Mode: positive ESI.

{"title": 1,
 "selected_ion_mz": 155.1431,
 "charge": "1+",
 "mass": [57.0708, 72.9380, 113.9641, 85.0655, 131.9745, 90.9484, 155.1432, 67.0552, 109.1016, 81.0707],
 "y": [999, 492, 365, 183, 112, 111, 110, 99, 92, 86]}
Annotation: C10H19O+; most likely C10H18O as [M+H]+. No structure assigned. Confidence 0.98. Collision energy 27.5.
Peak assignments: 155.1432 C10H19O+ (precursor); 109.1016 C8H13+ loss of C2H6O; 85.0655 C5H9O+ loss of C5H10; 81.0707 C6H9+ loss of C4H10O; 67.0552 C5H7+ loss of C5H12O; 57.0708 C4H9+ loss of C6H10O

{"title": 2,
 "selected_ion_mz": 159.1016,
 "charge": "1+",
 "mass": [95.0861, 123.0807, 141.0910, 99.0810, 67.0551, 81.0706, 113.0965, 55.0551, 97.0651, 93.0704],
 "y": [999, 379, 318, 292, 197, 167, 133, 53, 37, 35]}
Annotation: C8H15O3+; most likely C8H14O3 as [M+H]+. No structure assigned. Confidence 0.75. Collision energy 27.5.
Peak assignments: 141.0910 C8H13O2+ loss of H2O; 123.0807 C8H11O+ loss of 2 H2O; 113.0965 C7H13O+ loss of CH2O2; 99.0810 C6H11O+ loss of C2H4O2; 95.0861 C7H11+ loss of CH2O2 + H2O; 81.0706 C6H9+ loss of C2H6O3; 67.0551 C5H7+ loss of C3H8O3; 55.0551 C4H7+

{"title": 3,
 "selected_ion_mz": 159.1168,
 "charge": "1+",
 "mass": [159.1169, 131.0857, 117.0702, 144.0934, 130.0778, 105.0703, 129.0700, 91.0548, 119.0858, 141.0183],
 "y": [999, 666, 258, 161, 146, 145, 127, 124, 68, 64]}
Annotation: The ion is C12H15+. Confidence 0.99. Collision energy 27.5.
Peak assignments: 159.1169 C12H15+ (precursor); 144.0934 C11H12+•; 131.0857 C10H11+ loss of C2H4; 130.0778 C10H10+•; 129.0700 C10H9+ loss of C2H6; 119.0858 C9H11+ loss of C3H4; 117.0702 C9H9+ loss of C3H6; 105.0703 C8H9+ loss of C4H6; 91.0548 C7H7+ loss of C5H8

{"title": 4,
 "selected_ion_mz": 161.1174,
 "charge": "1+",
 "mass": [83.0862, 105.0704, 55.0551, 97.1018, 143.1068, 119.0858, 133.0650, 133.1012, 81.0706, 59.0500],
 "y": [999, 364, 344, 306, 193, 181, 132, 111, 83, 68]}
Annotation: C8H17O3+; most likely C8H16O3 as [M+H]+. No structure assigned. Confidence 0.95. Collision energy 27.5.
Peak assignments: 143.1068 C8H15O2+ loss of H2O; 97.1018 C7H13+ loss of CH2O2 + H2O; 83.0862 C6H11+ loss of C2H6O3; 81.0706 C6H9+ loss of C2H8O3; 59.0500 C3H7O+; 55.0551 C4H7+
Structure candidates for C8H16O3 [M+H]+, most likely first: 8-Hydroxyoctanoic acid, O=C(O)CCCCCCCO (32%); 7-Hydroxyoctanoic acid, CC(O)CCCCCC(=O)O (6%); 3-Hydroxyoctanoic acid, CCCCCC(O)CC(=O)O (5%); not listed (57%)

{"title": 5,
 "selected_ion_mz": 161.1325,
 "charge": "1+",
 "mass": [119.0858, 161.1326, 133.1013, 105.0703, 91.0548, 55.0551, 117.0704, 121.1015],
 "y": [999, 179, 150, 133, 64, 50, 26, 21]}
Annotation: The ion is C12H17+. Confidence 1.00. Collision energy 27.5.
Peak assignments: 161.1326 C12H17+ (precursor); 133.1013 C10H13+ loss of C2H4; 119.0858 C9H11+ loss of C3H6; 105.0703 C8H9+ loss of C4H8; 91.0548 C7H7+ loss of C5H10; 55.0551 C4H7+

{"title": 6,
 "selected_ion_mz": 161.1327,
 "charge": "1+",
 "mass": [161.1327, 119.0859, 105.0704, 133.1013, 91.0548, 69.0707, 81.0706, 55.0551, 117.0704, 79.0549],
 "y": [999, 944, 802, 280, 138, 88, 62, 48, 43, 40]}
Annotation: The ion is C12H17+. Confidence 0.99. Collision energy 27.5.
Peak assignments: 161.1327 C12H17+ (precursor); 133.1013 C10H13+ loss of C2H4; 119.0859 C9H11+ loss of C3H6; 117.0704 C9H9+ loss of C3H8; 105.0704 C8H9+ loss of C4H8; 91.0548 C7H7+ loss of C5H10; 81.0706 C6H9+ loss of C6H8; 79.0549 C6H7+ loss of C6H10; 69.0707 C5H9+ loss of C7H8; 55.0551 C4H7+

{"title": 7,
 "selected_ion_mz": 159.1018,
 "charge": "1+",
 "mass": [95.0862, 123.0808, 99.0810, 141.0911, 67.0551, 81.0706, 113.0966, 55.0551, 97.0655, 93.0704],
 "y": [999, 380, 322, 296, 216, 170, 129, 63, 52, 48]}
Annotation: C8H15O3+; most likely C8H14O3 as [M+H]+. No structure assigned. Confidence 0.75. Collision energy 27.5.
Peak assignments: 141.0911 C8H13O2+ loss of H2O; 123.0808 C8H11O+ loss of 2 H2O; 113.0966 C7H13O+ loss of CH2O2; 99.0810 C6H11O+ loss of C2H4O2; 97.0655 C6H9O+ loss of C2H6O2; 95.0862 C7H11+ loss of CH2O2 + H2O; 93.0704 C7H9+ loss of CH6O3; 81.0706 C6H9+ loss of C2H6O3; 67.0551 C5H7+ loss of C3H8O3; 55.0551 C4H7+

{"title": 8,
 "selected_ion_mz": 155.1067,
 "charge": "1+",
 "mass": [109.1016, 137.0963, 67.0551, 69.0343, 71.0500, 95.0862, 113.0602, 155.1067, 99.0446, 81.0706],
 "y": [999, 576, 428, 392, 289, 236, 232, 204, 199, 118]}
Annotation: C9H15O2+; most likely C9H14O2 as [M+H]+. No structure assigned. Confidence 0.98. Collision energy 27.5.
Peak assignments: 155.1067 C9H15O2+ (precursor); 137.0963 C9H13O+ loss of H2O; 113.0602 C6H9O2+ loss of C3H6; 109.1016 C8H13+ loss of CH2O2; 99.0446 C5H7O2+ loss of C4H8; 95.0862 C7H11+ loss of C2H4O2; 81.0706 C6H9+ loss of C3H6O2; 71.0500 C4H7O+ loss of C5H8O; 69.0343 C4H5O+ loss of C5H10O; 67.0551 C5H7+ loss of C4H8O2
Structure candidates for C9H14O2 [M+H]+, most likely first: 3-hydroxy-4,4,5,5-tetramethylcyclopent-2-en-1-one, CC1(C)C(=O)C=C(O)C1(C)C (6%); 3-hydroxy-4,4,5-trimethylcyclohex-2-en-1-one, CC1CC(=O)C=C(O)C1(C)C (3%); 5-hydroxy-2-methylocta-4,6-dien-3-one, CC=CC(O)=CC(=O)C(C)C (3%); not listed (88%)

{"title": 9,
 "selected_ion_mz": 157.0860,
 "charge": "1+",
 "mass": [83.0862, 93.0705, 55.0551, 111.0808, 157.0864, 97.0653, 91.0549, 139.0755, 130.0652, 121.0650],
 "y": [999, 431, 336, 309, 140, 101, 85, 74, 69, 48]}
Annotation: The ion is C8H13O3+. Confidence 1.00. Collision energy 27.5.
Peak assignments: 157.0864 C8H13O3+ (precursor); 139.0755 C8H11O2+ loss of H2O; 121.0650 C8H9O+ loss of 2 H2O; 111.0808 C7H11O+ loss of CH2O2; 97.0653 C6H9O+ loss of C2H4O2; 93.0705 C7H9+ loss of CH2O2 + H2O; 91.0549 C7H7+ loss of CH6O3; 83.0862 C6H11+ loss of C2H2O3; 55.0551 C4H7+

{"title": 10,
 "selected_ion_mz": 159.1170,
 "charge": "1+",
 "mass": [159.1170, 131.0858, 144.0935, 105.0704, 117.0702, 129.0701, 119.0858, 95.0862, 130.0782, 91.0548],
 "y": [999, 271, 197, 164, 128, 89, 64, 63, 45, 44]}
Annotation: The ion is C12H15+. Confidence 1.00. Collision energy 27.5.
Peak assignments: 159.1170 C12H15+ (precursor); 144.0935 C11H12+•; 131.0858 C10H11+ loss of C2H4; 130.0782 C10H10+•; 129.0701 C10H9+ loss of C2H6; 119.0858 C9H11+ loss of C3H4; 117.0702 C9H9+ loss of C3H6; 105.0704 C8H9+ loss of C4H6; 95.0862 C7H11+ loss of C5H4; 91.0548 C7H7+ loss of C5H8

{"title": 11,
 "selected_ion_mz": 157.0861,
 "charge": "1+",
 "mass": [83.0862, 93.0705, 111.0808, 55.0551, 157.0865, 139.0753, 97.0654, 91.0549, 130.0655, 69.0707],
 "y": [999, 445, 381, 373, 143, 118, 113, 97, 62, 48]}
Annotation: The ion is C8H13O3+. Confidence 1.00. Collision energy 27.5.
Peak assignments: 157.0865 C8H13O3+ (precursor); 139.0753 C8H11O2+ loss of H2O; 111.0808 C7H11O+ loss of CH2O2; 97.0654 C6H9O+ loss of C2H4O2; 93.0705 C7H9+ loss of CH2O2 + H2O; 91.0549 C7H7+ loss of CH6O3; 83.0862 C6H11+ loss of C2H2O3; 69.0707 C5H9+ loss of C3H4O3; 55.0551 C4H7+

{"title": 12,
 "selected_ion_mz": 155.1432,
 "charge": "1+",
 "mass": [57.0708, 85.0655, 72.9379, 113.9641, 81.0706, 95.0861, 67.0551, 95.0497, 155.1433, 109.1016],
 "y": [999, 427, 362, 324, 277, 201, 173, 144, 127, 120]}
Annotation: C10H19O+; most likely C10H18O as [M+H]+. No structure assigned. Confidence 0.96. Collision energy 27.5.
Peak assignments: 155.1433 C10H19O+ (precursor); 109.1016 C8H13+ loss of C2H6O; 95.0861 C7H11+ loss of C3H8O; 85.0655 C5H9O+ loss of C5H10; 81.0706 C6H9+ loss of C4H10O; 67.0551 C5H7+ loss of C5H12O; 57.0708 C4H9+ loss of C6H10O

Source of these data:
Source given for the study: Melia azedarach
Instrument: Q Exactive
Project: Reference metabolome of Melia azedarach, several tissues, redundant spectra removed
